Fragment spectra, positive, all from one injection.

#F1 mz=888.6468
86.0964 [4] [C5H12N+] 184.0732 [100]
Identity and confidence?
[M+H]+ of PC 44:7, C52H90NO8P. RT = 1154 s Energy setting: 27.5.

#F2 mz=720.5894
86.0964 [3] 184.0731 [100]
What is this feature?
Ion formula C40H83NO7P+; adduct and structure open. RT = 1158 s Energy setting: 27.5.

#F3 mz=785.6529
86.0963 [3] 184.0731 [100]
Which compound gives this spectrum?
Ion C45H90N2O6P+, likely [M+H]+ of C45H89N2O6P; structure open. RT = 1172 s Energy setting: 27.5.

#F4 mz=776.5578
67.0544 [25] [C5H7+] 69.0700 [10] [C5H9+] 79.0543 [21] [C6H7+] 81.0699 [22] [C6H9+] 91.0543 [18] [C7H7+] 93.0699 [26] [C7H9+] 95.0855 [22] [C7H11+] 97.0648 [7] [C6H9O+] 105.0698 [14] [C8H9+] 107.0854 [16] [C8H11+] 109.1009 [10] [C8H13+] 117.0699 [10] [C9H9+] 119.0854 [15] [C9H11+] 121.1012 [15] [C9H13+] 131.0854 [13] [C10H11+] 133.1012 [10] [C10H13+] 135.1167 [10] [C10H15+] 145.1011 [9] [C11H13+] 294.3151 [21] [C20H40N+] 307.2989 [15] [C21H39O+] 385.2734 [100] [C25H37O3+] 392.2916 [32] [C20H43NO4P+]
Best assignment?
Ion formula C45H79NO7P+; adduct and structure open. RT = 1156 s Energy setting: 27.5.

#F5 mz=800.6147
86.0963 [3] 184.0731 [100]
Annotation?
Ion C45H87NO8P+, likely [M+H]+ of C45H86NO8P; structure open. Likely class: Glycerophospholipids. RT = 1161 s Energy setting: 27.5.

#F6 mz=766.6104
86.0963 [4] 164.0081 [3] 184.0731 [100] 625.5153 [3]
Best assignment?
No annotation. RT = 1161 s Energy setting: 27.5.

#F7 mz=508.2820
155.0098 [43] [C3H8O5P+] 227.1799 [24] [C17H23+] 248.0732 [24] 354.2779 [100] 358.0146 [24] 397.3597 [28] 403.4729 [38]
Which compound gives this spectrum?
Ion formula C27H43NO6P+; adduct and structure open. Another ion of the same compound would help confirm this. RT = 1151 s Energy setting: 27.5.

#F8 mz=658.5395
67.0544 [15] [C5H7+] 69.0700 [11] [C5H9+] 81.0699 [23] [C6H9+] 83.0854 [11] [C6H11+] 91.0543 [7] [C7H7+] 93.0699 [12] [C7H9+] 95.0854 [23] [C7H11+] 97.1011 [8] [C7H13+] 105.0699 [9] [C8H9+] 107.0852 [9] [C8H11+] 109.1011 [14] [C8H13+] 119.0853 [10] [C9H11+] 121.1009 [15] [C9H13+] 123.1165 [8] [C9H15+] 133.1009 [11] [C10H13+] 135.1166 [7] [C10H15+] 161.1322 [8] [C12H17+] 203.1793 [20] [C15H23+] 269.2260 [13] [C20H29+] 287.2369 [10] [C20H31O+] 337.2730 [100] [C21H37O3+] 361.2718 [12]
What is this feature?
Best ion formula, uncertain: C41H72NO5+. RT = 1159 s Energy setting: 27.5.

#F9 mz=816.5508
86.0963 [4] [C5H12N+] 120.9660 [4] 164.0082 [5] [C2H8NNaO4P+] 184.0732 [100] 185.0768 [18] 186.0775 [5] 653.5482 [2] 675.5317 [7] [C43H72NaO4+]
Identity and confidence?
Ion formula C45H80NNaO8P+; adduct and structure open. Another ion of the same compound would help confirm this. RT = 1173 s Energy setting: 27.5.

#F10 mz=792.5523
57.0703 [2] 71.0855 [2] 81.0699 [2] 86.0963 [5] [C5H12N+] 91.0542 [2] 95.0854 [3] 184.0732 [100] 185.0767 [35] 186.0775 [31] 187.0808 [6] 651.5334 [9] [C43H71O4+]
Best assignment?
Ion formula C45H79NO8P+; adduct and structure open. RT = 1177 s Energy setting: 27.5.

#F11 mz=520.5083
236.2370 [5] [C16H30N+] 252.2682 [12] [C17H34N+] 256.2616 [2] 264.2681 [100] [C18H34N+] 282.2787 [16] [C18H36NO+]
Which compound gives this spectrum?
Fragments are those of a ceramide. Mass fits Cer 18:1;O2/16:0, C34H67NO3, as [M+H-H2O]+. Double-bond positions are not determined. RT = 1156 s Energy setting: 27.5.

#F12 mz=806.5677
57.0702 [10] [C4H9+] 67.0544 [10] [C5H7+] 69.0700 [4] 71.0856 [12] [C5H11+] 79.0544 [5] [C6H7+] 81.0699 [11] [C6H9+] 83.0856 [4] [C6H11+] 85.1012 [9] [C6H13+] 91.0542 [9] [C7H7+] 93.0699 [7] [C7H9+] 95.0854 [11] [C7H11+] 97.1011 [5] [C7H13+] 105.0700 [5] [C8H9+] 107.0855 [4] [C8H11+] 109.1012 [7] [C8H13+] 117.0697 [5] [C9H9+] 119.0855 [7] [C9H11+] 123.1168 [4] [C9H15+] 131.0853 [6] [C10H11+] 184.0732 [100] 355.3193 [6] [C22H43O3+] 665.5493 [43] [C44H73O4+]
Best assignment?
Ion formula C46H81NO8P+; adduct and structure open. RT = 1158 s Energy setting: 27.5.

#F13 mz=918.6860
184.0732 [2] 252.2682 [11] [C17H34N+] 264.2682 [100] [C18H34N+] 282.2787 [12] [C18H36NO+] 312.3257 [2] 558.5598 [3] 576.5704 [10] [C38H74NO2+]
Best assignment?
Ion C50H96NO13+, likely [M+H]+ of C50H95NO13; structure open. RT = 1172 s Energy setting: 27.5.

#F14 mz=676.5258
57.0339 [2] 57.0703 [9] [C4H9+] 60.0811 [6] [C3H10N+] 67.0544 [3] 69.0701 [4] [C5H9+] 71.0856 [11] [C5H11+] 81.0699 [7] [C6H9+] 83.0855 [6] [C6H11+] 85.1012 [7] [C6H13+] 95.0855 [10] [C7H11+] 97.0649 [3] 97.1011 [5] [C7H13+] 109.1011 [6] [C8H13+] 121.1011 [2] 123.1165 [3] 239.2366 [4] [C16H31O+] 257.2467 [5] [C16H33O2+] 266.2837 [10] [C18H36N+] 279.2673 [6] [C19H35O+] 285.2421 [6] [C17H33O3+] 313.2733 [100] [C19H37O3+] 364.2607 [17] [C18H39NO4P+]
What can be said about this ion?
Ion C37H75NO7P+, likely [M+H]+ of C37H74NO7P; structure open. Likely class: Glycerophospholipids. RT = 1171 s Energy setting: 27.5.

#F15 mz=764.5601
67.0544 [12] [C5H7+] 69.0701 [7] [C5H9+] 79.0542 [9] [C6H7+] 81.0699 [13] [C6H9+] 91.0543 [8] [C7H7+] 93.0698 [10] [C7H9+] 95.0855 [11] [C7H11+] 102.1277 [12] [C6H16N+] 105.0697 [9] [C8H9+] 107.0856 [7] [C8H11+] 109.1009 [5] [C8H13+] 119.0854 [7] [C9H11+] 121.1010 [7] [C9H13+] 131.0854 [6] [C10H11+] 133.1012 [6] [C10H13+] 184.0732 [100] 185.0767 [21] 186.0777 [14] 280.2994 [9] [C19H38N+] 293.2823 [7] [C20H37O+] 378.2764 [17] [C19H41NO4P+] 387.2886 [55] [C25H39O3+]
Which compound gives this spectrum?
ether phosphatidylcholine; PC O-36:6; C44H78NO7P; [M+H]+. Sum composition; the individual chains are not resolved. RT = 1163 s Energy setting: 27.5.

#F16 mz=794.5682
57.0703 [18] [C4H9+] 67.0544 [13] [C5H7+] 69.0701 [8] [C5H9+] 71.0856 [20] [C5H11+] 79.0543 [10] [C6H7+] 81.0699 [22] [C6H9+] 83.0855 [12] [C6H11+] 85.1011 [15] [C6H13+] 91.0542 [15] [C7H7+] 93.0698 [12] [C7H9+] 95.0855 [28] [C7H11+] 97.1011 [11] [C7H13+] 105.0698 [11] [C8H9+] 107.0852 [7] [C8H11+] 109.1012 [13] [C8H13+] 119.0854 [14] [C9H11+] 123.1167 [9] [C9H15+] 131.0853 [9] [C10H11+] 133.1011 [12] [C10H13+] 341.3044 [13] [C21H41O3+] 356.2939 [7] [C24H38NO+] 653.5499 [100] [C43H73O4+]
Identity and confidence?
phosphatidylethanolamine; PE 40:5; C45H80NO8P; [M+H]+. Only the total of carbons and double bonds is known. RT = 1165 s Energy setting: 27.5.

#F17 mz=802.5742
67.0544 [8] [C5H7+] 69.0700 [2] 79.0543 [7] [C6H7+] 81.0699 [9] [C6H9+] 86.0964 [4] 91.0542 [6] [C7H7+] 93.0698 [7] [C7H9+] 95.0855 [7] [C7H11+] 105.0699 [4] [C8H9+] 107.0855 [5] [C8H11+] 109.1012 [4] 117.0698 [3] 119.0854 [5] [C9H11+] 121.1010 [4] [C9H13+] 131.0853 [5] [C10H11+] 133.1012 [4] 184.0732 [100] 185.0768 [20] 186.0775 [5] 320.3303 [6] [C22H42N+] 385.2730 [30] [C25H37O3+] 418.3078 [11] [C22H45NO4P+]
Identity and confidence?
Best ion formula, uncertain: C47H81NO7P+. RT = 1156 s Energy setting: 27.5.

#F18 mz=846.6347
86.0962 [4] [C5H12N+] 184.0732 [100] 197.0804 [3]
Which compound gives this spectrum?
Ion C50H89NO7P+, likely [M+H]+ of C50H88NO7P; structure open. Likely class: Glycerophospholipids. RT = 1168 s Energy setting: 27.5.

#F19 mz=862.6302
86.0963 [5] [C5H12N+] 184.0732 [100]
Which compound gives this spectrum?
Ion C50H89NO8P+, likely [M+H]+ of C50H88NO8P; structure open. Likely class: Glycerophospholipids. RT = 1168 s Energy setting: 27.5.

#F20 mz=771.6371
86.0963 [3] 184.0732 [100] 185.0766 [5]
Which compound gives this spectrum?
[M+H]+ of SM 39:2;O2, C44H87N2O6P (rule-based lipid annotation). Sum composition; the individual chains are not resolved. RT = 1158 s Energy setting: 27.5.

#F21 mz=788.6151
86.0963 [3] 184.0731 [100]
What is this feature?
Ion C44H87NO8P+, likely [M+H]+ of C44H86NO8P; structure open. RT = 1176 s Energy setting: 27.5.

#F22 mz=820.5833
57.0702 [3] 67.0544 [3] 69.0699 [2] 71.0856 [2] 79.0542 [3] 81.0699 [5] [C6H9+] 83.0855 [3] 86.0963 [4] [C5H12N+] 91.0543 [4] 93.0699 [4] 95.0855 [5] [C7H11+] 97.1012 [3] 105.0698 [2] 109.1011 [3] 119.0854 [3] 121.1012 [2] 131.0853 [2] 184.0731 [100] 185.0766 [2] 341.3048 [4] [C21H41O3+] 679.5654 [14] [C45H75O4+]
What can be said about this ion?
Ion formula C47H83NO8P+; adduct and structure open. Likely class: Glycerophospholipids. RT = 1159 s Energy setting: 27.5.

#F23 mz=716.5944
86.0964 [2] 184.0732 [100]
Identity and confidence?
Ion formula C41H83NO6P+; adduct and structure open. RT = 1171 s Energy setting: 27.5.

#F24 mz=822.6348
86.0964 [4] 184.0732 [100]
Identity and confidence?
Ion C48H89NO7P+, likely [M+H]+ of C48H88NO7P; structure open. RT = 1157 s Energy setting: 27.5.

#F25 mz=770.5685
57.0702 [17] [C4H9+] 67.0544 [10] [C5H7+] 69.0700 [8] [C5H9+] 71.0856 [18] [C5H11+] 79.0543 [6] [C6H7+] 81.0699 [22] [C6H9+] 83.0854 [13] [C6H11+] 85.1012 [15] [C6H13+] 93.0699 [17] [C7H9+] 95.0855 [23] [C7H11+] 97.1011 [10] [C7H13+] 107.0855 [10] [C8H11+] 109.1011 [13] [C8H13+] 111.1171 [5] [C8H15+] 121.1013 [10] [C9H13+] 123.1168 [8] [C9H15+] 163.1480 [9] [C12H19+] 184.0732 [30] 267.2676 [5] [C18H35O+] 341.3042 [15] [C21H41O3+] 342.3082 [5] 629.5493 [100] [C41H73O4+]
Best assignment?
Ion formula C43H81NO8P+; adduct and structure open. Likely class: Glycerophospholipids. RT = 1173 s Energy setting: 27.5.

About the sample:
Mass spectrometer: Thermo Q Exactive Orbitrap
Study design: Heart lipidomics of wild type and CHCHD10 S55L heterozygous knock-in mice fed a control or high fat diet from in utero until 75 days. The study tests how high fat diet alters the heart lipid profile in mutant versus wild type mice.
Run type: pooled QC
Method: positive mode
Run details: chromatography: Reversed phase; Imtakt Cadenza CD-C18 (150 x 2.1mm, 3um); material: Heart; genotype: WT
Data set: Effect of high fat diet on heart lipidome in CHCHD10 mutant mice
